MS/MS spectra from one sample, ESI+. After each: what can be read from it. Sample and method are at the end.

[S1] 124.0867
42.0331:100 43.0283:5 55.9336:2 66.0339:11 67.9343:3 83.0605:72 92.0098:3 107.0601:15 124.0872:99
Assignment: Main product ions: 107.0601 C6H7N2+, 83.0605 C4H7N2+, 42.0331 C2H4N+. The ion is C6H10N3+. (p = 1.00). Eluted at 10.7 min.

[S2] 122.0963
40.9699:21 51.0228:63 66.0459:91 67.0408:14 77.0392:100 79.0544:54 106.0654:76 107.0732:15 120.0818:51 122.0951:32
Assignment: Fragments: 106.0654 C7H8N+, 77.0392 C6H5+, 51.0228 C4H3+. Ion C8H12N+, likely [M+H]+ of C8H11N; structure open. Class: Pyridines and derivatives. (p = 0.96). Eluted at 10.7 min.
Possible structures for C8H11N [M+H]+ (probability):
2,4,6-Trimethylpyridine, Cc1cc(C)nc(C)c1 (28%)
2,3,6-trimethylpyridine, Cc1ccc(C)c(C)n1 (6%)
2,3,5-Trimethylpyridine, Cc1cnc(C)c(C)c1 (4%)
something else (62%)

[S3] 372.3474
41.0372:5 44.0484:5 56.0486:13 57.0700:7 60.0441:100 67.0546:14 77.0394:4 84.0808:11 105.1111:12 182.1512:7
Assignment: Ion C22H46NO3+, likely [M+H]+ of C22H45NO3; structure open. (p = 0.90). Eluted at 10.7 min.

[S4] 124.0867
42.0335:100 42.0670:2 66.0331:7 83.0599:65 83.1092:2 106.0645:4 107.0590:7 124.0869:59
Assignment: The ion is C6H10N3+. (p = 1.00). Eluted at 10.7 min.

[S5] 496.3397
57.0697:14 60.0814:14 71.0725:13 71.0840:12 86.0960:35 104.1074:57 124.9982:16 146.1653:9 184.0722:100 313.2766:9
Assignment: Lipid: LPC 16:0 (C24H50NO7P, [M+H]+). Eluted at 10.7 min.

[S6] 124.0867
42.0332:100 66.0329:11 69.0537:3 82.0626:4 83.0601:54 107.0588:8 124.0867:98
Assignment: The ion is C6H10N3+. (p = 1.00). Eluted at 10.8 min.

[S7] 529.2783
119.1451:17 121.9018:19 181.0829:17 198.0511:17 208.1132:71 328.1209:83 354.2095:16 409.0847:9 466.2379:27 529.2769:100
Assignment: No confident match or formula. Eluted at 10.8 min.

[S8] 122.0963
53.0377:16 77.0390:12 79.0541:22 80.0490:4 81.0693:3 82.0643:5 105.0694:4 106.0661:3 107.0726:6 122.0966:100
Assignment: Fragments: 82.0643 C5H8N+, 79.0541 C6H7+, 77.0390 C6H5+, 53.0377 C4H5+. The ion is C8H12N+. Class: Pyridines and derivatives. (p = 1.00). Eluted at 10.8 min.

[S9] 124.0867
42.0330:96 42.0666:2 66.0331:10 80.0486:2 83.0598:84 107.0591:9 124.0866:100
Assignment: The ion is C6H10N3+. (p = 1.00). Eluted at 10.8 min.

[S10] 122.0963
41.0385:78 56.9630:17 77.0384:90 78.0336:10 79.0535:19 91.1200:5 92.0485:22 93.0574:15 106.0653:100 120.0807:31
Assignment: Ion C8H12N+, likely [M+H]+ of C8H11N; structure open. (p = 0.93). Eluted at 10.8 min.
Possible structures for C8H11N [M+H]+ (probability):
2,4,6-Trimethylpyridine, Cc1cc(C)nc(C)c1 (28%)
2,3,6-trimethylpyridine, Cc1ccc(C)c(C)n1 (6%)
2,3,5-Trimethylpyridine, Cc1cnc(C)c(C)c1 (4%)
something else (62%)

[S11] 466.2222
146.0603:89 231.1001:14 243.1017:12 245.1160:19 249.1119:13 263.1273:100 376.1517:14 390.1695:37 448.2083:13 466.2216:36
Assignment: Ion C27H32NO6+, likely [M+H]+ of C27H31NO6; structure open. (p = 0.92). Eluted at 10.8 min.

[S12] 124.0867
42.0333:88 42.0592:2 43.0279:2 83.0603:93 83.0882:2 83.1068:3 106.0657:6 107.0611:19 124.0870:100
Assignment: Fragments: 107.0611 C6H7N2+, 83.0603 C4H7N2+, 42.0333 C2H4N+. The ion is C6H10N3+. (p = 1.00). Eluted at 10.9 min.

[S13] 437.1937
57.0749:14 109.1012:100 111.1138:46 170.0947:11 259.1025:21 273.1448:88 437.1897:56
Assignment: No confident match or formula. Eluted at 10.9 min.

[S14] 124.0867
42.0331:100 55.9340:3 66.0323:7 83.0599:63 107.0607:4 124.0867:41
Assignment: The ion is C6H10N3+. (p = 1.00). Eluted at 10.9 min.

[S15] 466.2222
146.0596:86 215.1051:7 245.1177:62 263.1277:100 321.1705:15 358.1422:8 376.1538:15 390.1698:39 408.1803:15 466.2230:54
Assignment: Ion C27H32NO6+, likely [M+H]+ of C27H31NO6; structure open. (p = 0.94). Eluted at 10.9 min.

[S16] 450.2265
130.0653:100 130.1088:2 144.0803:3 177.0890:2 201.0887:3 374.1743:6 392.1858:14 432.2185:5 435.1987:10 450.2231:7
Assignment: Ion C27H32NO5+, likely [M+H]+ of C27H31NO5; structure open. (p = 0.93). Eluted at 10.9 min.
Possible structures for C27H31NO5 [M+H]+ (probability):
CC1(C)OC23CCC4(C)C(O)(C2=CC(=O)C1O3)C(O)CC1Cc2c([nH]c3ccccc23)C14C (26%)
CC(C)(O)C1OC2=CCC3(C)C(O)(C2=CC1=O)C(O)CC1Cc2c([nH]c4ccccc24)C13C (9%)
something else (65%)

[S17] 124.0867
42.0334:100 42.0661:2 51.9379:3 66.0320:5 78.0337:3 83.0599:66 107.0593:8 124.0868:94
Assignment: The ion is C6H10N3+. (p = 1.00). Eluted at 10.9 min.

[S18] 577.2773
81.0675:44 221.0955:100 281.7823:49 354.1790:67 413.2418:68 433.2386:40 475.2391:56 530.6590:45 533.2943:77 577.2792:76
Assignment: Unknown. Eluted at 10.9 min.

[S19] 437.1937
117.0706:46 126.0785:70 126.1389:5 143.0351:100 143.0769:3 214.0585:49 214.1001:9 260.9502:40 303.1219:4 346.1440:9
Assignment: No confident match or formula. Eluted at 10.9 min.

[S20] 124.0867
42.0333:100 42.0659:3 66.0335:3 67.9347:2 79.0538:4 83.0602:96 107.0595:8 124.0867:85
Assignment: The ion is C6H10N3+. (p = 1.00). Eluted at 10.9 min.

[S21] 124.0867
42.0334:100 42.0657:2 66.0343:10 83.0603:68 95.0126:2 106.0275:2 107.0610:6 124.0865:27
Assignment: The ion is C6H10N3+. (p = 0.98). Eluted at 10.9 min.

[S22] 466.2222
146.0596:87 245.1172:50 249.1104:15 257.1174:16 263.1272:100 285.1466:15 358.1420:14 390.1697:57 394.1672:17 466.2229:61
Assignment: Ion C27H32NO6+, likely [M+H]+ of C27H31NO6; structure open. (p = 0.92). Eluted at 11.0 min.

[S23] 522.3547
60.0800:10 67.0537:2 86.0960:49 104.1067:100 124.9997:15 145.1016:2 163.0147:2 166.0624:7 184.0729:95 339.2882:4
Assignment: LPC 18:1, C26H52NO7P, [M+H]+; lysophosphatidylcholine by its class-specific fragments. The chain is known only by its carbons and double bonds. Eluted at 11.0 min.

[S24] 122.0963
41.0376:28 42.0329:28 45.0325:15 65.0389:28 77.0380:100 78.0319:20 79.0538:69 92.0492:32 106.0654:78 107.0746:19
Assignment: Assigned ions: 106.0654 C7H8N+, 77.0380 C6H5+. Ion C8H12N+, likely [M+H]+ of C8H11N; structure open. Class: Pyridines and derivatives. (p = 0.96). Eluted at 11.0 min.
Possible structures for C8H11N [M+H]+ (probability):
2,4,6-Trimethylpyridine, Cc1cc(C)nc(C)c1 (9%)
2,3,5-Trimethylpyridine, Cc1cnc(C)c(C)c1 (7%)
2,4,5-trimethylpyridine, Cc1cc(C)c(C)cn1 (6%)
2,3,6-trimethylpyridine, Cc1ccc(C)c(C)n1 (5%)
something else (73%)

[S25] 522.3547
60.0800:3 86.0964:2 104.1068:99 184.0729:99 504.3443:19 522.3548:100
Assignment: lysophosphatidylcholine; LPC 18:1; C26H52NO7P; [M+H]+. Eluted at 11.0 min.

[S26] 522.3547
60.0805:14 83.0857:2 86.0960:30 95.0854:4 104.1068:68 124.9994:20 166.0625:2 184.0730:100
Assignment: LPC 18:1, C26H52NO7P, [M+H]+; lysophosphatidylcholine by its class-specific fragments. Eluted at 11.0 min.

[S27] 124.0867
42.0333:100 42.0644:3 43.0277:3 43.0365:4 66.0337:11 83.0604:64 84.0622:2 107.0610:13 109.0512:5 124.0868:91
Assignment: The ion is C6H10N3+. (p = 1.00). Eluted at 11.0 min.

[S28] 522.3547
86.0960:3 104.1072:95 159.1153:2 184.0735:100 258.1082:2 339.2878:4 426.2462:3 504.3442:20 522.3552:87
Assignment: lysophosphatidylcholine; LPC 18:1; C26H52NO7P; [M+H]+. Eluted at 11.0 min.

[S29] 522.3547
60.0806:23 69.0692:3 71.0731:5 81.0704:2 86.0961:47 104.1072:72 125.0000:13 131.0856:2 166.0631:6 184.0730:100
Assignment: [M+H]+ of LPC 18:1, C26H52NO7P (rule-based lipid annotation). Eluted at 11.0 min.

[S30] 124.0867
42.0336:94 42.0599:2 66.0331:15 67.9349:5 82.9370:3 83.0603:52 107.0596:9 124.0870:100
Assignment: The ion is C6H10N3+. (p = 1.00). Eluted at 11.0 min.

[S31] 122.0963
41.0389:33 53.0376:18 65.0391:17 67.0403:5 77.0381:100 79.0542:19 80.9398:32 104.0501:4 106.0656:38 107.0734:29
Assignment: Ion C8H12N+, likely [M+H]+ of C8H11N; structure open. (p = 0.95). Eluted at 11.0 min.
Possible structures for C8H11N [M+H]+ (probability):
2,4,6-Trimethylpyridine, Cc1cc(C)nc(C)c1 (28%)
2,3,6-trimethylpyridine, Cc1ccc(C)c(C)n1 (6%)
2,3,5-Trimethylpyridine, Cc1cnc(C)c(C)c1 (4%)
something else (62%)

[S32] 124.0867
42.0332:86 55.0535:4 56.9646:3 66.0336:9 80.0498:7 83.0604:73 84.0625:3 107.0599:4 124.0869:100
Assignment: The ion is C6H10N3+. (p = 1.00). Eluted at 11.0 min.

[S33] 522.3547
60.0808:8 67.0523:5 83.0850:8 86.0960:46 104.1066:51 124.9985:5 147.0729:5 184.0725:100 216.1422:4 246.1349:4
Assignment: Assigned ions: 184.0725 C5H15NO4P+, 104.1066 C5H14NO+, 86.0960 C5H12N+, 60.0808 C3H10N+. [M+H]+ of LPC 18:1, C26H52NO7P (rule-based lipid annotation). Eluted at 11.1 min.

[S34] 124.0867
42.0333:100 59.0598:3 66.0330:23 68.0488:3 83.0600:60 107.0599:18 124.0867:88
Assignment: Peaks explained: 83.0600 C4H7N2+, 66.0330 C4H4N+, 42.0333 C2H4N+. The ion is C6H10N3+. (p = 1.00). Eluted at 11.1 min.

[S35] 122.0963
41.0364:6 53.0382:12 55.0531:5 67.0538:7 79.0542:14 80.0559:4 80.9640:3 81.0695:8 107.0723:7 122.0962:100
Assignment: The ion is C8H12N+. Class: Pyridines and derivatives. (p = 1.00). Eluted at 11.1 min.

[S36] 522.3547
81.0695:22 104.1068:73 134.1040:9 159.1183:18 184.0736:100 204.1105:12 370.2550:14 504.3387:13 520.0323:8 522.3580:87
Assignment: [M+H]+ of LPC 18:1, C26H52NO7P (rule-based lipid annotation). Double-bond position and branching are not determined. Eluted at 11.1 min.

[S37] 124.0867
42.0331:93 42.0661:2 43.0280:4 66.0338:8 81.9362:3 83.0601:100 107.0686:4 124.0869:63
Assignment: The ion is C6H10N3+. (p = 1.00). Eluted at 11.1 min.

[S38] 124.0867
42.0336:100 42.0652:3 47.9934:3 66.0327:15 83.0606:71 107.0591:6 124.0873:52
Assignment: The ion is C6H10N3+. (p = 0.98). Eluted at 11.1 min.

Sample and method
Source: Aspergillus section Flavi
Acquired on: Agilent Quadrupole Time-of-Flight LC/MS
Preparation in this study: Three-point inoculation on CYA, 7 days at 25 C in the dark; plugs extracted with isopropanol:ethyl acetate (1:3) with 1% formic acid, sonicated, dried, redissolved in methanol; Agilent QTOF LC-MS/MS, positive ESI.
This injection: time: 7 days; material: agar culture plugs; medium: Czapek yeast agar (CYA); extract: isopropanol:ethyl acetate (1:3) with 1% formic acid
Title: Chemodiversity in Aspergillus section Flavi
